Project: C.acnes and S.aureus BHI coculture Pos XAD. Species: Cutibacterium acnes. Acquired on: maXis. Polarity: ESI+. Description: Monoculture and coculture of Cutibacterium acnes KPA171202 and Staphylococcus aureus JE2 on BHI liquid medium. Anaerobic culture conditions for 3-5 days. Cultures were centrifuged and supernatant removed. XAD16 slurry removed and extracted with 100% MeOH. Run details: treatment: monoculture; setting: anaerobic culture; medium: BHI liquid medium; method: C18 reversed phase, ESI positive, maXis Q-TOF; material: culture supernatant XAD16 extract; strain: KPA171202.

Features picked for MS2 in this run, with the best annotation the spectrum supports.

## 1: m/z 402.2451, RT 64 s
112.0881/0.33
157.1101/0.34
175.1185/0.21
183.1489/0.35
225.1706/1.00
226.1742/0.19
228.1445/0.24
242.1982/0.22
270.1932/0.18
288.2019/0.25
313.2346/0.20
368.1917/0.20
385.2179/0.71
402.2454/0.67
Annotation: Ion C16H32N7O5+, likely [M+H]+ of C16H31N7O5; structure open. (p = 0.93).
Peak formulas, by exact mass: 112.0881: C5H10N3+; 157.1101: C6H13N4O+; 225.1706: C9H19N7+•; 242.1982: C11H24N5O+ (loss of C5H8N2O4); 270.1932: C12H24N5O2+ (loss of C4H8N2O3); 313.2346: C14H29N6O2+ (loss of C2H3NO3); 402.2454: C16H32N7O5+ precursor

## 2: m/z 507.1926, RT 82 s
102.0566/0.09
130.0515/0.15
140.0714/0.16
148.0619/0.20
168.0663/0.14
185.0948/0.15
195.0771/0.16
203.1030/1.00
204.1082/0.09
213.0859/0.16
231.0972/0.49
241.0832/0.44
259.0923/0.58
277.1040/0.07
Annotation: Ion C19H31N4O12+, likely [M+H]+ of C19H30N4O12; structure open. (p = 0.90).
Possible structures for C19H30N4O12 [M+H]+ (probability): CC(O)C(N)C(=O)NC(CCC(=O)O)C(=O)NC(CCC(=O)O)C(=O)NC(CCC(=O)O)C(=O)O (in silico): 0.13; something else: 0.87
Peak formulas, by exact mass: 102.0566: C4H8NO2+; 130.0515: C5H8NO3+; 140.0714: C7H10NO2+; 148.0619: C5H10NO4+; 168.0663: C8H10NO3+; 185.0948: C11H11N3+•; 195.0771: C9H11N2O3+; 203.1030: C8H15N2O4+; 241.0832: C10H13N2O5+; 277.1040: C10H17N2O7+

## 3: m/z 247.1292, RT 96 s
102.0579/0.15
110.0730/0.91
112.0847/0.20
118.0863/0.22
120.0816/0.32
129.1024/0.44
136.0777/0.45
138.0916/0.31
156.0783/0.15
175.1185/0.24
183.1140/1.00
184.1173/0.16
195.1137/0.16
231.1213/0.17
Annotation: Ion C10H19N2O5+, likely [M+H]+ of C10H18N2O5; structure open. (p = 0.93).
Possible structures for C10H18N2O5 [M+H]+ (probability): H-glu-val-oh, CC(C)C(NC(=O)C(N)CCC(=O)O)C(=O)O: 0.19; gamma-glutamylvaline, CC(C)C(NC(=O)CCC(N)C(=O)O)C(=O)O: 0.03; something else: 0.78
Peak formulas, by exact mass: 118.0863: C5H12NO2+ (loss of C5H7NO3); 120.0816: C8H10N+ (loss of C2H9NO5); 129.1024: C6H13N2O+ (loss of C4H6O4); 138.0916: C8H12NO+ (loss of C2H7NO4); 183.1140: C9H15N2O2+ (loss of CH2O2 + H2O)

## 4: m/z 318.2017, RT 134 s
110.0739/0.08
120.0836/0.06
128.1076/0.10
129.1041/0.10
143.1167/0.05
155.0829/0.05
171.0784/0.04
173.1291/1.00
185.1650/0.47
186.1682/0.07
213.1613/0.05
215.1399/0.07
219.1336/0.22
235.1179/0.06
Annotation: Ion C14H28N3O5+, likely [M+H]+ of C14H27N3O5; structure open. (p = 0.97).
Peak formulas, by exact mass: 128.1076: C7H14NO+ (loss of C7H14N2O4); 155.0829: C7H11N2O2+ (loss of C7H17NO3); 171.0784: C7H11N2O3+ (loss of C7H17NO2); 173.1291: C8H17N2O2+ (loss of C6H11NO3); 185.1650: C10H21N2O+ (loss of C4H7NO4); 213.1613: C11H21N2O2+ (loss of C3H7NO3); 215.1399: C10H19N2O3+ (loss of C4H9NO2)

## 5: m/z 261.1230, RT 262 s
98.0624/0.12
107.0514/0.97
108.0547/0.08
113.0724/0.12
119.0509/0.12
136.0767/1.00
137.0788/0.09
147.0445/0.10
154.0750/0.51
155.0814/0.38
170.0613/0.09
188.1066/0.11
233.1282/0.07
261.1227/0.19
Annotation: Composition C14H17N2O3+; not identified further. Class: Carboxylic acids and derivatives. Possibly formed in the source. (p = 1.00).
Peak formulas, by exact mass: 113.0724: C5H9N2O+ (loss of C9H8O2); 119.0509: C8H7O+ (loss of C6H10N2O2); 136.0767: C8H10NO+ (loss of C6H7NO2); 147.0445: C9H7O2+ (loss of C5H10N2O); 154.0750: C7H10N2O2+•; 170.0613: C11H8NO+ (loss of C3H9NO2); 261.1227: C14H17N2O3+ precursor

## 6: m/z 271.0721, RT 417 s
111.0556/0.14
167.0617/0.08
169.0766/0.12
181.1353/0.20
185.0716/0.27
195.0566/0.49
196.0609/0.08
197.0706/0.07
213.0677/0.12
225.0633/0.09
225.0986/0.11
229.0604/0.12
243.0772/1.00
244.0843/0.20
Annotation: Ion C14H11N2O4+, likely [M+H]+ of C14H10N2O4; structure open. (p = 0.94).
Possible structures for C14H10N2O4 [M+H]+ (probability): O=C(O)c1cc2c([nH]c3ccccc32)c(C(=O)CO)n1 (in silico): 0.09; COC(=O)c1cc2c([nH]c3ccccc32)c(C(=O)O)n1: 0.06; 1-methoxycarbonyl-9H-pyrido[3,4-b]indole-3-carboxylic acid, COC(=O)c1nc(C(=O)O)cc2c1[nH]c1ccccc12: 0.03; something else: 0.82
Peak formulas, by exact mass: 167.0617: C11H7N2+ (loss of C3H4O4); 169.0766: C11H9N2+ (loss of C3H2O4); 185.0716: C11H9N2O+ (loss of C3H2O3); 195.0566: C12H7N2O+ (loss of C2H4O3); 213.0677: C12H9N2O2+ (loss of C2H2O2); 243.0772: C13H11N2O3+ (loss of CO)

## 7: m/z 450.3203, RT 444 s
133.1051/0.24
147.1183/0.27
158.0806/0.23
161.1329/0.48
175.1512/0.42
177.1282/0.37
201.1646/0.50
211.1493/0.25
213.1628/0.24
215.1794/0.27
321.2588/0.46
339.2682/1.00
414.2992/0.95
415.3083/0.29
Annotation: [M+H]+ of C26H43NO5: Glycohyodeoxycholic acid, CC(CCC(=O)NCC(=O)O)C1CCC2C3CC(O)C4CC(O)CCC4(C)C3CCC12C, or an isomer much like it. (p = 0.91).
Peak formulas, by exact mass: 147.1183: C11H15+; 161.1329: C12H17+; 177.1282: C12H17O+; 201.1646: C15H21+; 211.1493: C16H19+; 215.1794: C16H23+; 321.2588: C24H33+ (loss of C2H11NO5); 339.2682: C24H35O+ (loss of C2H9NO4); 415.3083: C26H41NO3+•
